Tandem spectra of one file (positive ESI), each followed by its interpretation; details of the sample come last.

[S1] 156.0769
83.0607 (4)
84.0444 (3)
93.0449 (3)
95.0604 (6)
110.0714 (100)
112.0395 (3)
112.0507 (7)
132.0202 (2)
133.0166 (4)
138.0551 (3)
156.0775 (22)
C6H9N3O2, seen as [M+H]+. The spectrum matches histidine, NC(Cc1cnc[nH]1)C(=O)O (MSI level 2). Observed at 0.4 min.
Fragment ions: 83.0607 = C4H7N2+; 93.0449 = C5H5N2+; 95.0604 = C5H7N2+; 110.0714 = C5H8N3+ histidine immonium; 156.0775 = C6H10N3O2+ precursor

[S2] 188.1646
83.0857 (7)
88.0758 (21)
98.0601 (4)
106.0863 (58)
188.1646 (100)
Ion C10H22NO2+, likely [M+H]+ of C10H21NO2; structure open. Observed at 0.6 min.
Chance of each structure for C10H21NO2 [M+H]+: Cyclohexyldiethanolamine, OCCN(CCO)C1CCCCC1 0.39; other 0.61
Fragment ions: 83.0857 = C6H11+; 88.0758 = C4H10NO+; 98.0601 = C5H8NO+; 106.0863 = C4H12NO2+; 188.1646 = C10H22NO2+ precursor

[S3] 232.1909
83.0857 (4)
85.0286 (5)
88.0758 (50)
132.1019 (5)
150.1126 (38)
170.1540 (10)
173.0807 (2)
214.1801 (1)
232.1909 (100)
The ion is C12H26NO3+. Observed at 0.6 min.
Fragment ions: 83.0857 = C6H11+; 85.0286 = C4H5O2+; 88.0758 = C4H10NO+; 132.1019 = C6H14NO2+; 150.1126 = C6H16NO3+; 170.1540 = C10H20NO+; 232.1909 = C12H26NO3+ precursor

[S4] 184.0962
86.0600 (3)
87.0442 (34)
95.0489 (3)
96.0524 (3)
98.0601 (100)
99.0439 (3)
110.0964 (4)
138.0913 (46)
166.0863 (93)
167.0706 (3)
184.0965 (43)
The ion is C9H14NO3+. Observed at 0.6 min.
Chance of each structure: 4-(4-oxopentanoylamino)butanoic acid, CC(=O)CCC(=O)NCCCC(=O)O as [M+H-H2O]+ 0.31; 4-(pent-4-ynoylamino)butanoic acid, C#CCCC(=O)NCCCC(=O)O as [M+H]+ 0.06; other 0.63
Fragment ions: 87.0442 = C4H7O2+; 98.0601 = C5H8NO+; 110.0964 = C7H12N+; 138.0913 = C8H12NO+; 166.0863 = C9H12NO2+; 184.0965 = C9H14NO3+ precursor

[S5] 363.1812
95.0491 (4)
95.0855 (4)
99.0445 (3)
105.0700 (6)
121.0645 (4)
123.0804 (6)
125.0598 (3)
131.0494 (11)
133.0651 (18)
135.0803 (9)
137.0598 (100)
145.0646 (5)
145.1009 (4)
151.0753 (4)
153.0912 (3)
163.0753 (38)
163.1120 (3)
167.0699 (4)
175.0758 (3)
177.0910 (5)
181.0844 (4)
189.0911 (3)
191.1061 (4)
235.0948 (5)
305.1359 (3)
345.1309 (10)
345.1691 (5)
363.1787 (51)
The ion is C20H27O6+. Observed at 3.0 min.
Fragment ions: 95.0855 = C7H11+; 105.0700 = C8H9+; 123.0804 = C8H11O+; 131.0494 = C9H7O+; 133.0651 = C9H9O+; 135.0803 = C9H11O+; 137.0598 = C8H9O2+; 145.0646 = C10H9O+; 145.1009 = C11H13+; 163.0753 = C10H11O2+; 177.0910 = C11H13O2+; 345.1691 = C20H25O5+; 363.1787 = C20H27O6+ precursor

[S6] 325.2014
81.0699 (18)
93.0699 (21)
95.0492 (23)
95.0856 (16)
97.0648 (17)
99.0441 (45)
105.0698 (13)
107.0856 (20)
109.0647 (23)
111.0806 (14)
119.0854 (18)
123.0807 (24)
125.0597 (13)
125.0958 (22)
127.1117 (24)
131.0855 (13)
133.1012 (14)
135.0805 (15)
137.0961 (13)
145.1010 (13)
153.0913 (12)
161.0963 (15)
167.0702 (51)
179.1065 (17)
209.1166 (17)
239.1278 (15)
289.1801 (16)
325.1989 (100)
Not annotated. Observed at 3.6 min.

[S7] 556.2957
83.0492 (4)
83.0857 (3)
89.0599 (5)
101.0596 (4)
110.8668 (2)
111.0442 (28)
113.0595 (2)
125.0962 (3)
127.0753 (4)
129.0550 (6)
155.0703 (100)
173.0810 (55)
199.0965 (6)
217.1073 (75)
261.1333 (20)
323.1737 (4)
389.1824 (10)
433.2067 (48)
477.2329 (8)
Ion C24H46NO13+, likely [M+NH4]+ of C24H42O13; structure open. Observed at 3.6 min.
Chance of each structure for C24H42O13 [M+NH4]+: O=C(CCCCC(=O)OCCOCCOC(=O)CCCCC(=O)OCCOCCO)OCCOCCO (in silico) 0.18; other 0.82
Fragment ions: 83.0492 = C5H7O+; 89.0599 = C4H9O2+; 101.0596 = C5H9O2+; 111.0442 = C6H7O2+; 129.0550 = C6H9O3+; 155.0703 = C8H11O3+; 173.0810 = C8H13O4+; 199.0965 = C10H15O4+; 217.1073 = C10H17O5+; 261.1333 = C12H21O6+; 477.2329 = C22H37O11+

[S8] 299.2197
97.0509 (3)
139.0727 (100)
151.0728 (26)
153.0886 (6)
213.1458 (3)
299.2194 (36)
Ion C13H27N6O2+, likely [M+H]+ of C13H26N6O2; structure open. Observed at 3.9 min.
Chance of each structure for C13H26N6O2 [M+H]+: 2-N,4-N-bis(butoxymethyl)-1,3,5-triazine-2,4,6-triamine, CCCCOCNc1nc(N)nc(NCOCCCC)n1 0.42; 2-N,2-N-bis(butoxymethyl)-1,3,5-triazine-2,4,6-triamine, CCCCOCN(COCCCC)c1nc(N)nc(N)n1 0.22; other 0.36

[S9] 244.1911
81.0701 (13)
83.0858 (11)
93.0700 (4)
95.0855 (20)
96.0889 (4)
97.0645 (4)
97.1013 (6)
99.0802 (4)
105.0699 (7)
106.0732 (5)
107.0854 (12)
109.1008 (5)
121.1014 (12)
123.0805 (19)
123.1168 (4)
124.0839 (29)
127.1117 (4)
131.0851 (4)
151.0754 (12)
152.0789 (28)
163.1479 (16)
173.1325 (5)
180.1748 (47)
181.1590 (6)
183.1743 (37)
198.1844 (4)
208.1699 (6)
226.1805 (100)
Formula C13H25NO3, ion [M+H]+. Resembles N-Undecanoylglycine (C(=O)(O)CNC(=O)CCCCCCCCCC) but not peak for peak; possibly an isomer. Chain isomers are possible. Observed at 4.1 min.
Fragment ions: 81.0701 = C6H9+; 83.0858 = C6H11+; 95.0855 = C7H11+; 97.1013 = C7H13+; 107.0854 = C8H11+; 121.1014 = C9H13+; 163.1479 = C12H19+; 173.1325 = C13H17+; 180.1748 = C12H22N+; 181.1590 = C12H21O+; 198.1844 = C12H24NO+; 226.1805 = C13H24NO2+

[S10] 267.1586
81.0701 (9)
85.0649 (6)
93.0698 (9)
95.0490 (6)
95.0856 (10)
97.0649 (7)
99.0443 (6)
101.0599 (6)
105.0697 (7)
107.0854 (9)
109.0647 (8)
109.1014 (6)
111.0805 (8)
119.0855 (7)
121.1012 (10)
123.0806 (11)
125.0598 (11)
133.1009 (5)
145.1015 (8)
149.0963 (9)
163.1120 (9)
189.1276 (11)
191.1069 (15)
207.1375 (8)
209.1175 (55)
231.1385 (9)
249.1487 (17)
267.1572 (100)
No annotation. Observed at 4.2 min.

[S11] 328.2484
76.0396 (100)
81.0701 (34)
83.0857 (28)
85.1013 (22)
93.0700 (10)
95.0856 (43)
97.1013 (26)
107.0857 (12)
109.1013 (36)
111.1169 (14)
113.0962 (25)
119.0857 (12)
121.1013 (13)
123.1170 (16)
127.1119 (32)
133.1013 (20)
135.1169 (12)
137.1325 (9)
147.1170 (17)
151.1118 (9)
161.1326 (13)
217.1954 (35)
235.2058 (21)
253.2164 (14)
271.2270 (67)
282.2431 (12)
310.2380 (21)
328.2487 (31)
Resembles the [M+H]+ spectrum of 3-hydroxytetradecanoyl glycine (CCCCCCCCCCCC(O)CC(=O)NCC(=O)O, m/z 302.2326); the precursor differs by +C2H2. So [M+H]+ of C18H33NO4. The link is tentative. Observed at 4.4 min.
Fragment ions: 76.0396 = C2H6NO2+; 81.0701 = C6H9+; 83.0857 = C6H11+; 85.1013 = C6H13+; 93.0700 = C7H9+; 95.0856 = C7H11+; 97.1013 = C7H13+; 107.0857 = C8H11+; 109.1013 = C8H13+; 111.1169 = C8H15+; 113.0962 = C7H13O+; 119.0857 = C9H11+; 121.1013 = C9H13+; 123.1170 = C9H15+; 133.1013 = C10H13+; 135.1169 = C10H15+; 137.1325 = C10H17+; 147.1170 = C11H15+; 151.1118 = C10H15O+; 161.1326 = C12H17+; 217.1954 = C16H25+; 235.2058 = C16H27O+; 310.2380 = C18H32NO3+; 328.2487 = C18H34NO4+ precursor

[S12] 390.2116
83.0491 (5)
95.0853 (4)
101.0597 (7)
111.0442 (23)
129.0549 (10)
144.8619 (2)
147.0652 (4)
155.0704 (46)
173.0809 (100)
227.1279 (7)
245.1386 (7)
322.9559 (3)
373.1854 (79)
Ion C18H32NO8+, likely [M+NH4]+ of C18H28O8; structure open. Class: Carboxylic acids and derivatives. Observed at 4.6 min.
Chance of each structure for C18H28O8 [M+NH4]+: O=C1CCCCC(=O)OCCOC(=O)CCCCC(=O)OCCCCO1 (in silico) 0.11; other 0.89
Fragment ions: 83.0491 = C5H7O+; 101.0597 = C5H9O2+; 111.0442 = C6H7O2+; 129.0549 = C6H9O3+; 147.0652 = C6H11O4+; 155.0704 = C8H11O3+; 173.0809 = C8H13O4+; 227.1279 = C12H19O4+; 245.1386 = C12H21O5+; 373.1854 = C18H29O8+

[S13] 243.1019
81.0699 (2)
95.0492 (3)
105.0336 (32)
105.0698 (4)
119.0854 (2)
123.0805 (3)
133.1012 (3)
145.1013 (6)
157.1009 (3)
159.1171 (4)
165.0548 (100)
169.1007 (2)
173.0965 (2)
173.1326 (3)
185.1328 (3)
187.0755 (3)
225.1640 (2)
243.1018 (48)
Ion C15H15O3+, likely [M+H]+ of C15H14O3; structure open. Observed at 5.0 min.
Fragment ions: 105.0336 = C7H5O+; 145.1013 = C11H13+; 165.0548 = C9H9O3+; 243.1018 = C15H15O3+ precursor

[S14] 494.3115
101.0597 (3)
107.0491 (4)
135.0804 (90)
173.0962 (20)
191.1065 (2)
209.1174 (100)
The ion is C27H44NO7+. Class: Benzene and substituted derivatives. Observed at 5.1 min.
Fragment ions: 135.0804 = C9H11O+; 173.0962 = C12H13O+; 209.1174 = C12H17O3+

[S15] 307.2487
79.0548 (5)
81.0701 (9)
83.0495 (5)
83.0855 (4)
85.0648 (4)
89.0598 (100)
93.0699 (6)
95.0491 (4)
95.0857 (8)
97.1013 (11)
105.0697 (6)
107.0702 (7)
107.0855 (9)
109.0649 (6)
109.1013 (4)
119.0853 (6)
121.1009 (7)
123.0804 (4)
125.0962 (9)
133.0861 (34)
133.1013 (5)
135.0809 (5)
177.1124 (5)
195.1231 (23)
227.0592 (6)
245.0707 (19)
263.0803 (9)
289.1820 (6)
Ion C16H35O5+, likely [M+H]+ of C16H34O5; structure open. Observed at 5.1 min.
Chance of each structure for C16H34O5 [M+H]+: CCCCCCCCOCCOCCOCCOCCO 0.43; 2-[2-[2-[2-(3-methylheptoxy)ethoxy]ethoxy]ethoxy]ethanol, CCCCC(C)CCOCCOCCOCCOCCO 0.03; 2-[2-[2-[2-(2-methylheptoxy)ethoxy]ethoxy]ethoxy]ethanol, CCCCCC(C)COCCOCCOCCOCCO 0.03; other 0.51
Fragment ions: 79.0548 = C6H7+; 81.0701 = C6H9+; 83.0495 = C5H7O+; 89.0598 = C4H9O2+; 93.0699 = C7H9+; 95.0491 = C6H7O+; 95.0857 = C7H11+; 97.1013 = C7H13+; 105.0697 = C8H9+; 107.0702 = C4H11O3+; 107.0855 = C8H11+; 109.0649 = C7H9O+; 119.0853 = C9H11+; 121.1009 = C9H13+; 123.0804 = C8H11O+; 125.0962 = C8H13O+; 133.0861 = C6H13O3+; 133.1013 = C10H13+; 135.0809 = C9H11O+; 177.1124 = C8H17O4+; 195.1231 = C8H19O5+

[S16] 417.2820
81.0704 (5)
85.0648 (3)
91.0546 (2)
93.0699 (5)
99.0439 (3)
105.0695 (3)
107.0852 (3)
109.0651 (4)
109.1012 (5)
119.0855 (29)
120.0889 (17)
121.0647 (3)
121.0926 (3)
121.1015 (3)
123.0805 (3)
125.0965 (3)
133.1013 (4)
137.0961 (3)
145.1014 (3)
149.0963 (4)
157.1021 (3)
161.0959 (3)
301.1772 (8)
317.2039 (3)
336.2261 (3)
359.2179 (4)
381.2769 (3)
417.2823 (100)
Ion C20H42NaO7+, likely [M+Na]+ of C20H42O7; structure open. Another ion of the same compound would help confirm this. Observed at 5.2 min.
Fragment ions: 81.0704 = C6H9+; 85.0648 = C5H9O+; 91.0546 = C7H7+; 93.0699 = C7H9+; 99.0439 = C5H7O2+; 105.0695 = C8H9+; 107.0852 = C8H11+; 109.0651 = C7H9O+; 109.1012 = C8H13+; 119.0855 = C9H11+; 121.0647 = C8H9O+; 121.1015 = C9H13+; 123.0805 = C8H11O+; 125.0965 = C8H13O+; 133.1013 = C10H13+; 137.0961 = C9H13O+; 145.1014 = C11H13+; 149.0963 = C10H13O+; 157.1021 = C12H13+; 161.0959 = C11H13O+; 417.2823 = C20H42NaO7+ precursor

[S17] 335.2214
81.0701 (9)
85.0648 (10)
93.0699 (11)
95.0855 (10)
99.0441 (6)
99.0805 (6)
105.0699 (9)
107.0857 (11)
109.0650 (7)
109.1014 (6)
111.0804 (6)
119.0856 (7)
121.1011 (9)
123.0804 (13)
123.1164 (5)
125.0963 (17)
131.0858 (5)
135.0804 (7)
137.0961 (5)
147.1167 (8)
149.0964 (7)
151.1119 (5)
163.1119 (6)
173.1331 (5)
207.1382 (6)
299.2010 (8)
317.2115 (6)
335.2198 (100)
Not annotated. Observed at 5.2 min.

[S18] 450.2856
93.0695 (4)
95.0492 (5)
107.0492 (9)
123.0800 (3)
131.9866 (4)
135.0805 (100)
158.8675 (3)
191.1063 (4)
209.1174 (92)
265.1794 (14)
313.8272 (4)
The ion is C25H40NO6+. Observed at 5.2 min.
Fragment ions: 95.0492 = C6H7O+; 107.0492 = C7H7O+; 135.0805 = C9H11O+; 191.1063 = C12H15O2+; 209.1174 = C12H17O3+; 265.1794 = C16H25O3+

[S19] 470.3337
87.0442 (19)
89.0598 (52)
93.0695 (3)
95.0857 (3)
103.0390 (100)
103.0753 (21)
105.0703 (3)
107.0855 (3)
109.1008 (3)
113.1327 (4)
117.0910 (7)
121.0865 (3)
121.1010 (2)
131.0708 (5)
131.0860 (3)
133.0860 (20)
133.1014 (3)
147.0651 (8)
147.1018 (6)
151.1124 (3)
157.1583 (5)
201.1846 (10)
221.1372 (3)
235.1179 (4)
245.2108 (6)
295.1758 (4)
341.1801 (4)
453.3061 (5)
Ion C22H48NO9+, likely [M+NH4]+ of C22H44O9; structure open. Observed at 5.2 min.
Chance of each structure for C22H44O9 [M+NH4]+: CCCCCCCCOCCOCCOCCOCCOCCOCCOCC(=O)O 0.47; other 0.53
Fragment ions: 87.0442 = C4H7O2+; 89.0598 = C4H9O2+; 103.0390 = C4H7O3+; 103.0753 = C5H11O2+; 113.1327 = C8H17+; 117.0910 = C6H13O2+; 131.0708 = C6H11O3+; 133.0860 = C6H13O3+; 147.0651 = C6H11O4+; 147.1018 = C7H15O3+; 157.1583 = C10H21O+; 201.1846 = C12H25O2+; 235.1179 = C10H19O6+; 245.2108 = C14H29O3+; 453.3061 = C22H45O9+

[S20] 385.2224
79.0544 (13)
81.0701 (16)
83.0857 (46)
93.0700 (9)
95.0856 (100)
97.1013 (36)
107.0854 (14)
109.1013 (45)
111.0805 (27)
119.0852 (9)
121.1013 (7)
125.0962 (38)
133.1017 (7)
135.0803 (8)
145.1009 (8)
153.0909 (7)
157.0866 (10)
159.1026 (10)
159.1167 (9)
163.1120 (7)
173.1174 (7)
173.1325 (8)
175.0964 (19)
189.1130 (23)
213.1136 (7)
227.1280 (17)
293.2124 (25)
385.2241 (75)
The ion is best explained as C20H33O7+. Observed at 5.3 min.
Fragment ions: 79.0544 = C6H7+; 81.0701 = C6H9+; 83.0857 = C6H11+; 93.0700 = C7H9+; 95.0856 = C7H11+; 97.1013 = C7H13+; 107.0854 = C8H11+; 109.1013 = C8H13+; 111.0805 = C7H11O+; 119.0852 = C9H11+; 121.1013 = C9H13+; 125.0962 = C8H13O+; 133.1017 = C10H13+; 135.0803 = C9H11O+; 145.1009 = C11H13+; 153.0909 = C9H13O2+; 157.0866 = C8H13O3+; 159.1026 = C8H15O3+; 159.1167 = C12H15+; 163.1120 = C11H15O+; 173.1174 = C9H17O3+; 173.1325 = C13H17+; 175.0964 = C8H15O4+; 189.1130 = C9H17O4+; 227.1280 = C12H19O4+; 293.2124 = C18H29O3+; 385.2241 = C20H33O7+ precursor

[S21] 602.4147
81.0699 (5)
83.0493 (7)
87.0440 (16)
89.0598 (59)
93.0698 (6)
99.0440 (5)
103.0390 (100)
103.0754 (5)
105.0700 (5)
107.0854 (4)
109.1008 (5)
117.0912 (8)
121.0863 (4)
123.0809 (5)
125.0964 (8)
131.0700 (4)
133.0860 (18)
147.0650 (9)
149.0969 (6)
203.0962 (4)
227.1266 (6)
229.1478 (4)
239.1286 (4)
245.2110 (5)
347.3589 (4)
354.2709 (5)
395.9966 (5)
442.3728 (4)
Ion C28H60NO12+, likely [M+NH4]+ of C28H56O12; structure open. Observed at 5.3 min.
Chance of each structure for C28H56O12 [M+NH4]+: CCCCCCCCOCCOCCOCCOCCOCCOCCOCCOCCOCCOCC(=O)O 0.43; CCCCOCCOCCOCCOCCOCCOCCOCCOCCOCCOCC(=O)OC(C)(C)C 0.08; other 0.49
Fragment ions: 81.0699 = C6H9+; 83.0493 = C5H7O+; 87.0440 = C4H7O2+; 89.0598 = C4H9O2+; 93.0698 = C7H9+; 99.0440 = C5H7O2+; 103.0390 = C4H7O3+; 103.0754 = C5H11O2+; 105.0700 = C8H9+; 107.0854 = C8H11+; 109.1008 = C8H13+; 117.0912 = C6H13O2+; 121.0863 = C5H13O3+; 123.0809 = C8H11O+; 125.0964 = C8H13O+; 131.0700 = C6H11O3+; 133.0860 = C6H13O3+; 147.0650 = C6H11O4+; 149.0969 = C10H13O+; 245.2110 = C14H29O3+

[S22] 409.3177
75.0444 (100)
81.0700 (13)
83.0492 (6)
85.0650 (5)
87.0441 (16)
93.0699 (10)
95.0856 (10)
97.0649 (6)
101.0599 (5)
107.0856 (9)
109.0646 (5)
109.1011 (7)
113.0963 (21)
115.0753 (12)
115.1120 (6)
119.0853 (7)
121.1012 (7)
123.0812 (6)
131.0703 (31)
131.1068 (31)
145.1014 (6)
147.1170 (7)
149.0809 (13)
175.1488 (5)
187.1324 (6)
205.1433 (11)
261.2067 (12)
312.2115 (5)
Ion C21H45O7+, likely [M+H]+ of C21H44O7; structure open. Observed at 5.7 min.
Fragment ions: 75.0444 = C3H7O2+; 81.0700 = C6H9+; 83.0492 = C5H7O+; 85.0650 = C5H9O+; 87.0441 = C4H7O2+; 93.0699 = C7H9+; 95.0856 = C7H11+; 97.0649 = C6H9O+; 101.0599 = C5H9O2+; 107.0856 = C8H11+; 109.0646 = C7H9O+; 109.1011 = C8H13+; 113.0963 = C7H13O+; 115.0753 = C6H11O2+; 115.1120 = C7H15O+; 119.0853 = C9H11+; 121.1012 = C9H13+; 123.0812 = C8H11O+; 131.0703 = C6H11O3+; 131.1068 = C7H15O2+; 145.1014 = C11H13+; 147.1170 = C11H15+; 149.0809 = C6H13O4+; 175.1488 = C13H19+; 187.1324 = C10H19O3+; 205.1433 = C10H21O4+; 261.2067 = C14H29O4+

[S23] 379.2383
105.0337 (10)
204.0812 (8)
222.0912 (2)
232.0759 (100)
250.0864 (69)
Tentative: Octocrylene (C24H27NO2, [M+NH4]+), CCCCC(CC)COC(=O)C(C#N)=C(c1ccccc1)c1ccccc1, or a close isomer. Observed at 7.3 min.
Fragment ions: 105.0337 = C7H5O+; 204.0812 = C15H10N+; 222.0912 = C15H12NO+; 250.0864 = C16H12NO2+

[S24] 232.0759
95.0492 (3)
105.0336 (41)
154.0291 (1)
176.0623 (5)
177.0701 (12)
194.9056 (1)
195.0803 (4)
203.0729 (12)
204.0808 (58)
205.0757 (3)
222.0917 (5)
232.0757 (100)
The ion is C16H10NO+. Class: Benzene and substituted derivatives. Observed at 7.3 min.
Fragment ions: 105.0336 = C7H5O+; 177.0701 = C14H9+; 203.0729 = C15H9N+•; 204.0808 = C15H10N+; 232.0757 = C16H10NO+ precursor

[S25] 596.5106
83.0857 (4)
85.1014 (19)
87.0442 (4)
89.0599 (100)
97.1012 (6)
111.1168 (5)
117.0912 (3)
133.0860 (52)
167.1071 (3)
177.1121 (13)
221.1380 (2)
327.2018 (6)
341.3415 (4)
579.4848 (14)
Ion C32H70NO8+, likely [M+NH4]+ of C32H66O8; structure open. Observed at 8.4 min.
Chance of each structure for C32H66O8 [M+NH4]+: CCCCCCCCCCCCCCCCCCOCCOCCOCCOCCOCCOCCOCCO 0.51; other 0.49
Fragment ions: 83.0857 = C6H11+; 85.1014 = C6H13+; 97.1012 = C7H13+; 111.1168 = C8H15+; 327.2018 = C14H31O8+; 579.4848 = C32H67O8+

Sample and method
Study organism: Homo sapiens
Instrument: Q Exactive
Sample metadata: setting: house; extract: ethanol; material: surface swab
Dataset: Homechem LCMS data
